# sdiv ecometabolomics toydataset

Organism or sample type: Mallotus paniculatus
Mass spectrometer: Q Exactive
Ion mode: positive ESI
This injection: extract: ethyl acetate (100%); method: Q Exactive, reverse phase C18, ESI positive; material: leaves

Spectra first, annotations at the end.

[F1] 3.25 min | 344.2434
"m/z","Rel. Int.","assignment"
"55.0552","34","C4H7+"
"57.0344","40","C3H5O+"
"67.0551","62","C5H7+"
"69.0707","29","C5H9+"
"79.0550","70","C6H7+"
"81.0706","97","C6H9+"
"83.0498","47","C5H7O+"
"91.0549","61","C7H7+"
"93.0704","100","C7H9+"
"95.0860","55","C7H11+"
"105.0703","56","C8H9+"
"107.0860","41","C8H11+"
"109.1017","36","C8H13+"
"119.0858","50","C9H11+"
"121.1015","52","C9H13+"
"131.0855","30","C10H11+"
"133.1014","27","C10H13+"
"167.1068","30","C10H15O2+ loss of C8H19NO3"
[F2] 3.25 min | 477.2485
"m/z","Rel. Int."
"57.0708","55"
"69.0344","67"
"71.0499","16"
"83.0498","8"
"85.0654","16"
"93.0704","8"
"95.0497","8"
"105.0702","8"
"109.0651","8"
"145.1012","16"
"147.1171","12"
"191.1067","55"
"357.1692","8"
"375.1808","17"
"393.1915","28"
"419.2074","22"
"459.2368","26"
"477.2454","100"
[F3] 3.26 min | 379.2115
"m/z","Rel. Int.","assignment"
"57.0708","3",""
"71.0499","2",""
"85.0654","1",""
"109.0652","1",""
"205.0862","2",""
"217.0862","19","C13H13O3+ loss of C8H18O3"
"223.0968","13","C12H15O4+ loss of C9H16O2"
"229.1224","2",""
"235.0966","15","C13H15O4+ loss of C8H16O2"
"243.1377","3",""
"253.1233","1",""
"271.1328","18",""
"289.1432","38","C17H21O4+ loss of C4H10O2"
"307.1539","100","C17H23O5+ loss of C4H8O"
"343.1914","1",""
"361.2016","4",""
"379.2114","34","precursor"
[F4] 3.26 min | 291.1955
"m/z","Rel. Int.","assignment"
"67.0551","24","C5H7+"
"69.0707","17","C5H9+"
"79.0551","23","C6H7+"
"81.0706","28","C6H9+"
"91.0548","24","C7H7+"
"93.0705","28","C7H9+ loss of C11H18O3"
"95.0860","17","C7H11+ loss of C11H16O3"
"105.0703","22","C8H9+ loss of C10H18O3"
"109.0653","25","C7H9O+ loss of C11H18O2"
"117.0703","18","C9H9+ loss of C9H18O3"
"119.0858","38","C9H11+ loss of C9H16O3"
"131.0856","31","C10H11+ loss of C8H16O3"
"135.0804","32","C9H11O+ loss of C9H16O2"
"145.1014","28","C11H13+ loss of C7H14O3"
"147.0807","19","C10H11O+ loss of C8H16O2"
"149.0963","19","C10H13O+ loss of C8H14O2"
"273.1851","70","C18H25O2+ loss of H2O"
"291.1955","100","precursor"
[F5] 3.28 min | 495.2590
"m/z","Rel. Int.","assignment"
"57.0708","50","C4H9+"
"71.0499","16","C4H7O+"
"83.0497","9","C5H7O+"
"85.0655","14","C5H9O+"
"93.0704","9","C7H9+"
"97.0652","9","C6H9O+"
"109.0652","10","C7H9O+"
"113.0600","8","C6H9O2+"
"121.0649","8","C8H9O+"
"175.1119","8","C12H15O+"
"193.1216","11",""
"197.0810","10","C10H13O4+"
"359.1848","8","C21H27O5+ loss of C5H12O4"
"393.1904","34","C21H29O7+ loss of C5H10O2"
"459.2375","7","C26H35O7+ loss of 2 H2O"
"461.2523","18",""
"477.2485","25","C26H37O8+ loss of H2O"
"495.2583","100","precursor"
[F6] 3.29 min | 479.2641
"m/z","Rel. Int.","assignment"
"57.0708","22","C4H9+"
"71.0500","8","C4H7O+"
"85.0653","3","C5H9O+"
"93.0703","4","C7H9+"
"109.0650","4","C7H9O+"
"113.0601","5","C6H9O2+"
"161.0963","3","C11H13O+"
"217.1226","4","C14H17O2+"
"243.1377","4","C16H19O2+"
"255.1397","4","C17H19O2+"
"271.1336","4","C17H19O3+"
"287.1276","4","C17H19O4+ loss of C9H20O4"
"341.1755","3",""
"359.1860","5","C21H27O5+ loss of C5H12O3"
"377.1968","6","C21H29O6+ loss of C5H10O2"
"443.2421","13","C26H35O6+ loss of 2 H2O"
"461.2534","12","C26H37O7+ loss of H2O"
"479.2642","100","precursor"
[F7] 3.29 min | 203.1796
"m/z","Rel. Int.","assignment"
"67.0551","4","C5H7+ loss of C10H16"
"69.0707","3","C5H9+ loss of C10H14"
"81.0706","10","C6H9+ loss of C9H14"
"86.0970","2",""
"91.0548","3","C7H7+ loss of C8H16"
"93.0705","10","C7H9+ loss of C8H14"
"95.0861","29","C7H11+ loss of C8H12"
"105.0703","13","C8H9+ loss of C7H14"
"107.0860","16","C8H11+ loss of C7H12"
"109.1016","20","C8H13+ loss of C7H10"
"119.0857","11","C9H11+ loss of C6H12"
"121.1015","10","C9H13+ loss of C6H10"
"123.1171","4","C9H15+ loss of C6H8"
"133.1013","11","C10H13+ loss of C5H10"
"147.1169","24","C11H15+ loss of C4H8"
"161.1325","13","C12H17+ loss of C3H6"
"175.1482","7","C13H19+ loss of C2H4"
"203.1795","100","precursor"
[F8] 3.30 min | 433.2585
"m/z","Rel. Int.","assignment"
"71.0501","6","C4H7O+"
"95.0861","4","C7H11+"
"107.0859","2","C8H11+"
"203.1432","2","C14H19O+"
"233.1542","3","C15H21O2+"
"275.2004","3","C18H27O2+ loss of C7H10O4"
"285.1496","3","C18H21O3+ loss of C7H16O3"
"303.1611","4","C18H23O4+ loss of C7H14O2"
"309.1855","4",""
"313.1811","3","C20H25O3+ loss of C5H12O3"
"327.1947","11","C21H27O3+ loss of C4H10O3"
"345.2054","8","C21H29O4+ loss of C4H8O2"
"355.1888","3",""
"373.2014","5","C22H29O5+ loss of C3H8O"
"379.2274","3","C25H31O3+ loss of 3 H2O"
"397.2374","13","C25H33O4+ loss of 2 H2O"
"415.2480","20","C25H35O5+ loss of H2O"
"433.2593","100","precursor"

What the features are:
F1 (344.2434): C18H34NO5+; most likely C18H30O5 as [M+NH4]+. No structure assigned.
F2 (477.2485): Unassigned.
F3 (379.2115): C21H31O6+; most likely C21H30O6 as [M+H]+. No structure assigned.
F4 (291.1955): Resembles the [M+H-2H2O]+ spectrum of FA 18:2;O3 (m/z 293.2111); the precursor differs by -H2. Ion formula C18H27O3+. The scaffold is a hypothesis.
F5 (495.2590): Tentative composition C26H39O9+. Estimated probability 0.80.
F6 (479.2641): Ion formula C26H39O8+; adduct and structure open.
F7 (203.1796): Ion formula C15H23+; adduct and structure open. Estimated probability 1.00.
F8 (433.2585): Ion formula C25H37O6+; adduct and structure open. Estimated probability 0.99.
